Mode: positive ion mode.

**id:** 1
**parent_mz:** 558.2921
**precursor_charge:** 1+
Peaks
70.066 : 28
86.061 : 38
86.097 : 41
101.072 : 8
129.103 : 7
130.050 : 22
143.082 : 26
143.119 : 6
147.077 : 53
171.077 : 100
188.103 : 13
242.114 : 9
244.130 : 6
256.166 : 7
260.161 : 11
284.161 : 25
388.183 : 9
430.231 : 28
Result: C23H40N7O9+; most likely C23H39N7O9 as [M+H]+. No structure assigned. Likely class: Carboxylic acids and derivatives. Retention time: 1.3 min.
Peak formulas, by exact mass: m/z 70.066 C4H8N+ | m/z 86.061 C4H8NO+ | m/z 86.097 C5H12N+ | m/z 101.072 C4H9N2O+ | m/z 129.103 C6H13N2O+ | m/z 130.050 C5H8NO3+ | m/z 143.082 C6H11N2O2+ | m/z 143.119 C7H15N2O+ | m/z 147.077 C5H11N2O3+ | m/z 171.077 C7H11N2O3+ | m/z 188.103 C7H14N3O3+ | m/z 242.114 C10H16N3O4+ | m/z 244.130 C10H18N3O4+ | m/z 256.166 C12H22N3O3+ | m/z 260.161 C11H22N3O4+ | m/z 284.161 C13H22N3O4+ | m/z 388.183 C15H26N5O7+ (C8H14N2O2 lost) | m/z 430.231 C18H32N5O7+ (C5H8N2O2 lost)

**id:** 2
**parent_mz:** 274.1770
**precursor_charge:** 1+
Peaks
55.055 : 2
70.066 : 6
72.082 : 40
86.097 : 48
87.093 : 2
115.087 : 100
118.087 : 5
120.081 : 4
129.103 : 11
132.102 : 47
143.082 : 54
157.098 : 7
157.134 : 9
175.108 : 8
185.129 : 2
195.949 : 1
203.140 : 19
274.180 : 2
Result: C12H24N3O4+; most likely C12H23N3O4 as [M+H]+. No structure assigned. Retention time: 1.2 min.
Peak formulas, by exact mass: m/z 70.066 C4H8N+ | m/z 72.082 C4H10N+ | m/z 86.097 C5H12N+ (C7H12N2O4 lost) | m/z 115.087 C5H11N2O+ (C7H13NO3 lost) | m/z 118.087 C5H12NO2+ (C7H12N2O2 lost) | m/z 129.103 C6H13N2O+ (C6H11NO3 lost) | m/z 132.102 C6H14NO2+ (C6H10N2O2 lost) | m/z 143.082 C6H11N2O2+ (C6H13NO2 lost) | m/z 157.098 C7H13N2O2+ (C5H11NO2 lost) | m/z 157.134 C8H17N2O+ (C4H7NO3 lost) | m/z 175.108 C7H15N2O3+ (C5H9NO lost) | m/z 203.140 C9H19N2O3+ (C3H5NO lost) | m/z 274.180 C12H24N3O4+ (precursor)

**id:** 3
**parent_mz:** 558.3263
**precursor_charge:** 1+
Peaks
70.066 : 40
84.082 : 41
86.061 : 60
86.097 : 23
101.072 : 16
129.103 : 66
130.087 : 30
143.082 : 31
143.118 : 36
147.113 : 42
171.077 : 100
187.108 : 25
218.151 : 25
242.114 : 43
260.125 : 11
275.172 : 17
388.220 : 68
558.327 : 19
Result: C24H44N7O8+; most likely C24H43N7O8 as [M+H]+. No structure assigned. Likely class: Carboxylic acids and derivatives. Retention time: 1.0 min.
Peak formulas, by exact mass: m/z 70.066 C4H8N+ | m/z 84.082 C5H10N+ | m/z 86.061 C4H8NO+ | m/z 86.097 C5H12N+ | m/z 101.072 C4H9N2O+ | m/z 129.103 C6H13N2O+ | m/z 130.087 C6H12NO2+ | m/z 143.082 C6H11N2O2+ | m/z 143.118 C7H15N2O+ | m/z 147.113 C6H15N2O2+ | m/z 171.077 C7H11N2O3+ | m/z 187.108 C8H15N2O3+ | m/z 218.151 C9H20N3O3+ | m/z 242.114 C10H16N3O4+ | m/z 260.125 C10H18N3O5+ | m/z 275.172 C11H23N4O4+ | m/z 388.220 C16H30N5O6+ (C8H14N2O2 lost) | m/z 558.327 C24H44N7O8+ (precursor)

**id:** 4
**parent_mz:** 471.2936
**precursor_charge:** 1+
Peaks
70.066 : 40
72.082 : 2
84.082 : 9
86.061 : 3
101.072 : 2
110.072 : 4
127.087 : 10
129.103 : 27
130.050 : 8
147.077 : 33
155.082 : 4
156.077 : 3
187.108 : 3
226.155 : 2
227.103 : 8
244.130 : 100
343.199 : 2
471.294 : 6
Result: Composition C21H39N6O6+; not identified further. Likely class: Carboxylic acids and derivatives. Retention time: 0.9 min.
Peak formulas, by exact mass: m/z 70.066 C4H8N+ | m/z 84.082 C5H10N+ | m/z 110.072 C5H8N3+ | m/z 127.087 C6H11N2O+ | m/z 129.103 C6H13N2O+ | m/z 130.050 C5H8NO3+ | m/z 147.077 C5H11N2O3+ | m/z 155.082 C7H11N2O2+ | m/z 227.103 C10H15N2O4+ | m/z 244.130 C10H18N3O4+ | m/z 471.294 C21H39N6O6+ (precursor)

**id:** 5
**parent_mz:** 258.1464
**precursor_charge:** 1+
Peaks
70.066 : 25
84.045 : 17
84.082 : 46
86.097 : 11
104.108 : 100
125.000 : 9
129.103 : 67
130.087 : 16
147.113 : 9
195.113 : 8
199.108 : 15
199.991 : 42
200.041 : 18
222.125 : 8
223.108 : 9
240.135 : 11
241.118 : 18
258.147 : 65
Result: Composition C11H20N3O4+; not identified further. Likely class: Carboxylic acids and derivatives. Retention time: 0.7 min.
Peak formulas, by exact mass: m/z 70.066 C4H8N+ (C7H12N2O4 lost) | m/z 84.045 C4H6NO+ (C7H14N2O3 lost) | m/z 84.082 C5H10N+ (C6H10N2O4 lost) | m/z 86.097 C5H12N+ (C6H8N2O4 lost) | m/z 104.108 C5H14NO+ (C6H6N2O3 lost) | m/z 129.103 C6H13N2O+ (C5H7NO3 lost) | m/z 130.087 C6H12NO2+ (C5H8N2O2 lost) | m/z 147.113 C6H15N2O2+ (C5H5NO2 lost) | m/z 195.113 C10H15N2O2+ (CH5NO2 lost) | m/z 199.108 C9H15N2O3+ (C2H5NO lost) | m/z 222.125 C11H16N3O2+ (2 H2O lost) | m/z 223.108 C11H15N2O3+ (H2O + NH3 lost) | m/z 240.135 C11H18N3O3+ (H2O lost) | m/z 258.147 C11H20N3O4+ (precursor)

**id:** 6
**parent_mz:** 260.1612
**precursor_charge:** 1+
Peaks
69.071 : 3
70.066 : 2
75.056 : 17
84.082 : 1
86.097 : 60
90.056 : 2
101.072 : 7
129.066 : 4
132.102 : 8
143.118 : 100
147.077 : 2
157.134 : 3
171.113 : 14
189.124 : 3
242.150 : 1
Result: C11H22N3O4+; most likely C11H21N3O4 as [M+H]+. No structure assigned. Retention time: 1.0 min.
Candidates for C11H21N3O4 [M+H]+, with the chance of each: Gly-Ile-Ala, CCC(C)C(NC(=O)CN)C(=O)NC(C)C(=O)O: 0.22 | Gly-Leu-Ala, CC(C)CC(NC(=O)CN)C(=O)NC(C)C(=O)O: 0.06 | Gly-Ala-Ile, CCC(C)C(NC(=O)C(C)NC(=O)CN)C(=O)O: 0.05 | none of these: 0.67
Peak formulas, by exact mass: m/z 75.056 C2H7N2O+ (C9H15NO3 lost) | m/z 86.097 C5H12N+ (C6H10N2O4 lost) | m/z 101.072 C4H9N2O+ (C7H13NO3 lost) | m/z 132.102 C6H14NO2+ (C5H8N2O2 lost) | m/z 143.118 C7H15N2O+ (C4H7NO3 lost) | m/z 171.113 C8H15N2O2+ (C3H7NO2 lost)

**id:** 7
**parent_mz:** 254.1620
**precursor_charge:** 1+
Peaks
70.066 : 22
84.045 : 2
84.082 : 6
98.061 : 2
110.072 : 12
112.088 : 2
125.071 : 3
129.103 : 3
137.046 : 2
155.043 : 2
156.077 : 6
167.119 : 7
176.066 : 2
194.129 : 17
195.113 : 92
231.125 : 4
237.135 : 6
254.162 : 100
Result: Composition C11H20N5O2+; not identified further. Likely class: Carboxylic acids and derivatives. Retention time: 0.8 min.
Peak formulas, by exact mass: m/z 70.066 C4H8N+ (C7H12N4O2 lost) | m/z 84.082 C5H10N+ (C6H10N4O2 lost) | m/z 110.072 C5H8N3+ (C6H12N2O2 lost) | m/z 156.077 C6H10N3O2+ (C5H10N2 lost) | m/z 167.119 C9H15N2O+ (C2H5N3O lost) | m/z 194.129 C10H16N3O+ (CH4N2O lost) | m/z 195.113 C10H15N2O2+ (CH5N3 lost) | m/z 237.135 C11H17N4O2+ (NH3 lost) | m/z 254.162 C11H20N5O2+ (precursor)

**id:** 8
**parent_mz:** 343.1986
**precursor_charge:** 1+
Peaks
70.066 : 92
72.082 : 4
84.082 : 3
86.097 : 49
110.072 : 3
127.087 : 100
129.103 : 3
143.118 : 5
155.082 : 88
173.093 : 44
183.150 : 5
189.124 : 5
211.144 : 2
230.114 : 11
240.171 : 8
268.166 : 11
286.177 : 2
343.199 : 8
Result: Composition C15H27N4O5+; not identified further. Likely class: Polypeptides. Possibly formed in the source. Retention time: 1.2 min.
Peak formulas, by exact mass: m/z 70.066 C4H8N+ | m/z 72.082 C4H10N+ | m/z 86.097 C5H12N+ | m/z 127.087 C6H11N2O+ | m/z 143.118 C7H15N2O+ | m/z 155.082 C7H11N2O2+ (C8H16N2O3 lost) | m/z 173.093 C7H13N2O3+ (C8H14N2O2 lost) | m/z 183.150 C10H19N2O+ (C5H8N2O4 lost) | m/z 189.124 C8H17N2O3+ (C7H10N2O2 lost) | m/z 230.114 C9H16N3O4+ (C6H11NO lost) | m/z 240.171 C12H22N3O2+ (C3H5NO3 lost) | m/z 268.166 C13H22N3O3+ (C2H5NO2 lost) | m/z 343.199 C15H27N4O5+ (precursor)

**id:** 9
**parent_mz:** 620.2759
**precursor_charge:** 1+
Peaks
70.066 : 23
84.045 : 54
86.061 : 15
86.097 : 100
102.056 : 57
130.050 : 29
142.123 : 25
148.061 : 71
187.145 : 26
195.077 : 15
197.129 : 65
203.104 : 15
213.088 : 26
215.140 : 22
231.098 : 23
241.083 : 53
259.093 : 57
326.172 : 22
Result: C25H42N5O13+; most likely C25H41N5O13 as [M+H]+. No structure assigned. Likely class: Polypeptides. Retention time: 1.2 min.
Candidates for C25H41N5O13 [M+H]+, with the chance of each: CC(C)CC(N)C(=O)NC(C(=O)NC(CCC(=O)O)C(=O)NC(CCC(=O)O)C(=O)NC(CCC(=O)O)C(=O)O)C(C)O (in silico): 0.09 | CCC(C)C(N)C(=O)NC(C(=O)NC(CCC(=O)O)C(=O)NC(CCC(=O)O)C(=O)NC(CCC(=O)O)C(=O)O)C(C)O (in silico): 0.04 | none of these: 0.87
Peak formulas, by exact mass: m/z 70.066 C4H8N+ | m/z 84.045 C4H6NO+ | m/z 86.061 C4H8NO+ | m/z 86.097 C5H12N+ | m/z 102.056 C4H8NO2+ | m/z 130.050 C5H8NO3+ | m/z 142.123 C8H16NO+ | m/z 148.061 C5H10NO4+ | m/z 187.145 C9H19N2O2+ | m/z 195.077 C9H11N2O3+ | m/z 197.129 C10H17N2O2+ | m/z 203.104 C8H15N2O4+ | m/z 213.088 C9H13N2O4+ | m/z 215.140 C10H19N2O3+ | m/z 231.098 C9H15N2O5+ | m/z 241.083 C10H13N2O5+ | m/z 259.093 C10H15N2O6+ | m/z 326.172 C15H24N3O5+

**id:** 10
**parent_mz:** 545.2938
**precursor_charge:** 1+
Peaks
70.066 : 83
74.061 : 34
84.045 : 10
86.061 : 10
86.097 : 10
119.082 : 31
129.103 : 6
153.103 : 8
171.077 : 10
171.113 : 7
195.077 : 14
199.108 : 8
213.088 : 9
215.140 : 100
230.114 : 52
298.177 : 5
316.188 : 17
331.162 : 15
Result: C23H41N6O9+; most likely C23H40N6O9 as [M+H]+. No structure assigned. Likely class: Polypeptides. Retention time: 1.3 min.
Peak formulas, by exact mass: m/z 70.066 C4H8N+ | m/z 74.061 C3H8NO+ | m/z 84.045 C4H6NO+ | m/z 86.061 C4H8NO+ | m/z 86.097 C5H12N+ | m/z 119.082 C4H11N2O2+ | m/z 129.103 C6H13N2O+ | m/z 153.103 C8H13N2O+ | m/z 171.077 C7H11N2O3+ | m/z 171.113 C8H15N2O2+ | m/z 195.077 C9H11N2O3+ | m/z 199.108 C9H15N2O3+ | m/z 213.088 C9H13N2O4+ | m/z 215.140 C10H19N2O3+ | m/z 230.114 C9H16N3O4+ | m/z 298.177 C14H24N3O4+ | m/z 316.188 C14H26N3O5+ | m/z 331.162 C13H23N4O6+

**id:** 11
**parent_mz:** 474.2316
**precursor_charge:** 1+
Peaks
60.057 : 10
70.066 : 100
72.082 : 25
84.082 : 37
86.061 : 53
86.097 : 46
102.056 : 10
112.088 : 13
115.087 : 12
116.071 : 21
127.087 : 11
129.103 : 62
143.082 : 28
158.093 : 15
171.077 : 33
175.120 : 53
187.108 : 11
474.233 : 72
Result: C18H32N7O8+; most likely C18H31N7O8 as [M+H]+. No structure assigned. Likely class: Polypeptides. Retention time: 1.3 min.
Peak formulas, by exact mass: m/z 70.066 C4H8N+ | m/z 72.082 C4H10N+ | m/z 84.082 C5H10N+ | m/z 86.061 C4H8NO+ | m/z 86.097 C5H12N+ | m/z 102.056 C4H8NO2+ | m/z 112.088 C5H10N3+ | m/z 115.087 C5H11N2O+ | m/z 116.071 C5H10NO2+ | m/z 127.087 C6H11N2O+ | m/z 129.103 C6H13N2O+ | m/z 143.082 C6H11N2O2+ | m/z 158.093 C6H12N3O2+ | m/z 171.077 C7H11N2O3+ | m/z 175.120 C6H15N4O2+ | m/z 187.108 C8H15N2O3+ | m/z 474.233 C18H32N7O8+ (precursor)

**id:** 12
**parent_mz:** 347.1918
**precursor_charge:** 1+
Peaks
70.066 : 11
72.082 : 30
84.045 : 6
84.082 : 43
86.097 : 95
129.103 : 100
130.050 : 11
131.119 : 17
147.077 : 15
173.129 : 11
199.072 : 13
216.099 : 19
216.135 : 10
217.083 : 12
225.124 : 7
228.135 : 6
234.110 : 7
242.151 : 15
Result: C14H27N4O6+; most likely C14H26N4O6 as [M+H]+. No structure assigned. Retention time: 0.8 min.
Candidates for C14H26N4O6 [M+H]+, with the chance of each: Ile-Gln-Ser, CCC(C)C(N)C(=O)NC(CCC(N)=O)C(=O)NC(CO)C(=O)O: 0.06 | Leu-Gln-Ser, CC(C)CC(N)C(=O)NC(CCC(N)=O)C(=O)NC(CO)C(=O)O: 0.06 | none of these: 0.88
Peak formulas, by exact mass: m/z 70.066 C4H8N+ | m/z 72.082 C4H10N+ | m/z 84.045 C4H6NO+ | m/z 84.082 C5H10N+ | m/z 86.097 C5H12N+ | m/z 129.103 C6H13N2O+ | m/z 130.050 C5H8NO3+ | m/z 131.119 C6H15N2O+ | m/z 147.077 C5H11N2O3+ | m/z 173.129 C8H17N2O2+ (C6H10N2O4 lost) | m/z 199.072 C8H11N2O4+ (C6H16N2O2 lost) | m/z 216.099 C8H14N3O4+ (C6H13NO2 lost) | m/z 216.135 C9H18N3O3+ (C5H9NO3 lost) | m/z 217.083 C8H13N2O5+ (C6H14N2O lost) | m/z 225.124 C11H17N2O3+ (C3H10N2O3 lost) | m/z 228.135 C10H18N3O3+ (C4H9NO3 lost) | m/z 234.110 C8H16N3O5+ (C6H11NO lost) | m/z 242.151 C11H20N3O3+ (C3H7NO3 lost)

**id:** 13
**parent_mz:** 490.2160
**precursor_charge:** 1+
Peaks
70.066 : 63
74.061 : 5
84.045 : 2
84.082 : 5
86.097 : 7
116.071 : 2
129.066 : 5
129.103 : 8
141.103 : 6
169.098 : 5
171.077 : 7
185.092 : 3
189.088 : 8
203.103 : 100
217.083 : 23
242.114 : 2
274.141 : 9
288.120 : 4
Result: C19H32N5O10+; most likely C19H31N5O10 as [M+H]+. No structure assigned. Likely class: Polypeptides. Retention time: 0.9 min.
Peak formulas, by exact mass: m/z 70.066 C4H8N+ | m/z 74.061 C3H8NO+ | m/z 84.082 C5H10N+ | m/z 86.097 C5H12N+ | m/z 129.066 C5H9N2O2+ | m/z 129.103 C6H13N2O+ | m/z 141.103 C7H13N2O+ | m/z 169.098 C8H13N2O2+ | m/z 171.077 C7H11N2O3+ | m/z 189.088 C7H13N2O4+ | m/z 203.103 C8H15N2O4+ | m/z 217.083 C8H13N2O5+ | m/z 274.141 C11H20N3O5+

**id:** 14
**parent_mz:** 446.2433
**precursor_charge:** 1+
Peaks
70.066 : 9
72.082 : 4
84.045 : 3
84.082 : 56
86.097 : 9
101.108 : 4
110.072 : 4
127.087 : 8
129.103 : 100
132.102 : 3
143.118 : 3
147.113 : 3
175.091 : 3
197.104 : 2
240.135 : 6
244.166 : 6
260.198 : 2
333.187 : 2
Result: C19H36N5O5S+; most likely C19H35N5O5S as [M+H]+. No structure assigned. Likely class: Polypeptides. Retention time: 0.9 min.
Candidates for C19H35N5O5S [M+H]+, with the chance of each: CSCCC(NC(=O)C(C)N)C(=O)NC(CCCCN)C(=O)N1CCCC1C(=O)O (in silico): 0.13 | none of these: 0.87
Peak formulas, by exact mass: m/z 70.066 C4H8N+ | m/z 84.082 C5H10N+ | m/z 86.097 C5H12N+ | m/z 101.108 C5H13N2+ | m/z 110.072 C5H8N3+ | m/z 127.087 C6H11N2O+ | m/z 129.103 C6H13N2O+ | m/z 240.135 C11H18N3O3+ | m/z 244.166 C11H22N3O3+

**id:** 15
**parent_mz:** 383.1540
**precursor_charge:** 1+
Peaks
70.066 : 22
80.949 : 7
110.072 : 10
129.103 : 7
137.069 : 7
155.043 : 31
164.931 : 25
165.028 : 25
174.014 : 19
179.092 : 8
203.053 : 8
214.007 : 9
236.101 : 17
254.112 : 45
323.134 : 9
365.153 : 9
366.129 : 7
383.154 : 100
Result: C14H24N4NaO7+; most likely C14H24N4O7 as [M+Na]+. No structure assigned. Retention time: 0.7 min.
Peak formulas, by exact mass: m/z 70.066 C4H8N+ | m/z 110.072 C5H8N3+ | m/z 129.103 C6H13N2O+ | m/z 137.069 C5H10N2NaO+ | m/z 155.043 C4H8N2NaO3+ | m/z 165.028 C5H6N2NaO3+ | m/z 203.053 C6H12NaO6+ (C8H12N4O lost) | m/z 214.007 C4H5N3NaO6+ (C10H19NO lost) | m/z 236.101 C9H15N3NaO3+ (C5H9NO4 lost) | m/z 254.112 C9H17N3NaO4+ (C5H7NO3 lost) | m/z 323.134 C12H20N4NaO5+ (C2H4O2 lost) | m/z 366.129 C14H21N3NaO7+ (NH3 lost) | m/z 383.154 C14H24N4NaO7+ (precursor)

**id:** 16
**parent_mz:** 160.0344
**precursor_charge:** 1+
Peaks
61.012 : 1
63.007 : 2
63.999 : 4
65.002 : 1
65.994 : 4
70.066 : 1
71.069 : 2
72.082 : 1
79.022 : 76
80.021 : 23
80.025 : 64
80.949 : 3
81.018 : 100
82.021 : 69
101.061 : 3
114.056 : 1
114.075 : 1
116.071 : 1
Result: Unassigned. Retention time: 0.8 min.

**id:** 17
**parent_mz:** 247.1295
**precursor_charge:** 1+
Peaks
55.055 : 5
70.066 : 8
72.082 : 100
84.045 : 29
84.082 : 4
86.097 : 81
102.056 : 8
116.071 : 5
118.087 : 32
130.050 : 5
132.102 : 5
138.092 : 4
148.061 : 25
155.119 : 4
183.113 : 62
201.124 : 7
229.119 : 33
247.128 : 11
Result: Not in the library, but it fragments like Pyroglutamylvaline (CC(C)C(NC(=O)C1CCC(=O)N1)C(=O)O) offset by +18.0106 = +H2O. Ion formula C10H19N2O5+. Likely change: water added: a hydrated form, or a less dehydrated ion of the same compound. The scaffold is a hypothesis. Retention time: 0.8 min.
Peak formulas, by exact mass: m/z 55.055 C4H7+ (C6H12N2O5 lost) | m/z 70.066 C4H8N+ (C6H11NO5 lost) | m/z 72.082 C4H10N+ (C6H9NO5 lost) | m/z 84.045 C4H6NO+ (C6H13NO4 lost) | m/z 84.082 C5H10N+ (C5H9NO5 lost) | m/z 86.097 C5H12N+ (C5H7NO5 lost) | m/z 102.056 C4H8NO2+ (C6H11NO3 lost) | m/z 116.071 C5H10NO2+ (C5H9NO3 lost) | m/z 118.087 C5H12NO2+ (C5H7NO3 lost) | m/z 132.102 C6H14NO2+ (C4H5NO3 lost) | m/z 138.092 C8H12NO+ (C2H7NO4 lost) | m/z 155.119 C8H15N2O+ (C2H4O4 lost) | m/z 183.113 C9H15N2O2+ (CH2O2 + H2O lost) | m/z 201.124 C9H17N2O3+ (CH2O2 lost) | m/z 229.119 C10H17N2O4+ (H2O lost) | m/z 247.128 C10H19N2O5+ (precursor)

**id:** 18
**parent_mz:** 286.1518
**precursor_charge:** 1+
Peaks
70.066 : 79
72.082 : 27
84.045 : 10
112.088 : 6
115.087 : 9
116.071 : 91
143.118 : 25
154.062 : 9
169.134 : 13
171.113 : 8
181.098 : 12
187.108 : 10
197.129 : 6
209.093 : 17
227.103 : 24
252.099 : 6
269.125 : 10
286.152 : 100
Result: C11H20N5O4+; most likely C11H19N5O4 as [M+H]+. No structure assigned. Retention time: 0.7 min.
Peak formulas, by exact mass: m/z 70.066 C4H8N+ | m/z 72.082 C4H10N+ | m/z 84.045 C4H6NO+ | m/z 112.088 C5H10N3+ (C6H10N2O4 lost) | m/z 115.087 C5H11N2O+ (C6H9N3O3 lost) | m/z 116.071 C5H10NO2+ (C6H10N4O2 lost) | m/z 143.118 C7H15N2O+ (C4H5N3O3 lost) | m/z 154.062 C6H8N3O2+ (C5H12N2O2 lost) | m/z 169.134 C9H17N2O+ (C2H3N3O3 lost) | m/z 171.113 C8H15N2O2+ (C3H5N3O2 lost) | m/z 181.098 C9H13N2O2+ (C2H7N3O2 lost) | m/z 187.108 C8H15N2O3+ (C3H5N3O lost) | m/z 197.129 C10H17N2O2+ (CH3N3O2 lost) | m/z 209.093 C10H13N2O3+ (CH7N3O lost) | m/z 227.103 C10H15N2O4+ (CH5N3 lost) | m/z 269.125 C11H17N4O4+ (NH3 lost) | m/z 286.152 C11H20N5O4+ (precursor)

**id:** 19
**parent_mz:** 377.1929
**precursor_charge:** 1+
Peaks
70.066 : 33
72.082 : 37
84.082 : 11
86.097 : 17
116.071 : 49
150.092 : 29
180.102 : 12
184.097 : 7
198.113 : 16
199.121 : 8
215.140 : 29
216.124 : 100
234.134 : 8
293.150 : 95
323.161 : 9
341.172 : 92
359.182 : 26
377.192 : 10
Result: C16H29N2O8+; most likely C16H28N2O8 as [M+H]+. No structure assigned. Likely class: Carboxylic acids and derivatives. Retention time: 1.2 min.
Candidates for C16H28N2O8 [M+H]+, with the chance of each: CC(C)C(NCC(=O)C(O)C(O)C(O)CO)C(=O)N1CCCC1C(=O)O (in silico): 0.09 | CC(C)C(NCC1(O)OC(CO)C(O)C1O)C(=O)N1CCCC1C(=O)O (in silico): 0.05 | none of these: 0.86
Peak formulas, by exact mass: m/z 70.066 C4H8N+ | m/z 72.082 C4H10N+ | m/z 84.082 C5H10N+ | m/z 86.097 C5H12N+ | m/z 116.071 C5H10NO2+ | m/z 150.092 C9H12NO+ | m/z 180.102 C10H14NO2+ (C6H15NO6 lost) | m/z 184.097 C9H14NO3+ (C7H15NO5 lost) | m/z 198.113 C10H16NO3+ (C6H13NO5 lost) | m/z 215.140 C10H19N2O3+ (C6H10O5 lost) | m/z 216.124 C10H18NO4+ (C6H11NO4 lost) | m/z 234.134 C10H20NO5+ (C6H9NO3 lost) | m/z 293.150 C15H21N2O4+ (CH8O4 lost) | m/z 323.161 C16H23N2O5+ (3 H2O lost) | m/z 341.172 C16H25N2O6+ (2 H2O lost) | m/z 359.182 C16H27N2O7+ (H2O lost) | m/z 377.192 C16H29N2O8+ (precursor)

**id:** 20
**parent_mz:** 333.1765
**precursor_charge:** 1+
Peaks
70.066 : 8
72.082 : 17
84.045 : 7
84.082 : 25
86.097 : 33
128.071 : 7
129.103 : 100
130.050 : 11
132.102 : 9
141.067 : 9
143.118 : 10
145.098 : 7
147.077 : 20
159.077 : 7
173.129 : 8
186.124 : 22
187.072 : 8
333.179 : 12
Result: C13H25N4O6+; most likely C13H24N4O6 as [M+H]+. No structure assigned. Likely class: Polypeptides. Retention time: 0.8 min.
Peak formulas, by exact mass: m/z 70.066 C4H8N+ | m/z 72.082 C4H10N+ | m/z 84.045 C4H6NO+ | m/z 84.082 C5H10N+ | m/z 86.097 C5H12N+ | m/z 128.071 C6H10NO2+ | m/z 129.103 C6H13N2O+ | m/z 130.050 C5H8NO3+ | m/z 132.102 C6H14NO2+ | m/z 141.067 C6H9N2O2+ (C7H16N2O4 lost) | m/z 143.118 C7H15N2O+ (C6H10N2O5 lost) | m/z 145.098 C6H13N2O2+ (C7H12N2O4 lost) | m/z 147.077 C5H11N2O3+ (C8H14N2O3 lost) | m/z 159.077 C6H11N2O3+ (C7H14N2O3 lost) | m/z 173.129 C8H17N2O2+ (C5H8N2O4 lost) | m/z 186.124 C8H16N3O2+ (C5H9NO4 lost) | m/z 187.072 C7H11N2O4+ (C6H14N2O2 lost) | m/z 333.179 C13H25N4O6+ (precursor)

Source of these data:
Sample origin: Bifidobacterium longum
Acquired on: Q Exactive
Study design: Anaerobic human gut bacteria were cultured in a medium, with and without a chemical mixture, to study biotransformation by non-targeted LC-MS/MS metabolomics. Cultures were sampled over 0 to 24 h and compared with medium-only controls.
Treatment: no chemical mixture (control)
Extract: methanol-water 1:1
Strain: ATCC 15697
Time: 6 h
Method: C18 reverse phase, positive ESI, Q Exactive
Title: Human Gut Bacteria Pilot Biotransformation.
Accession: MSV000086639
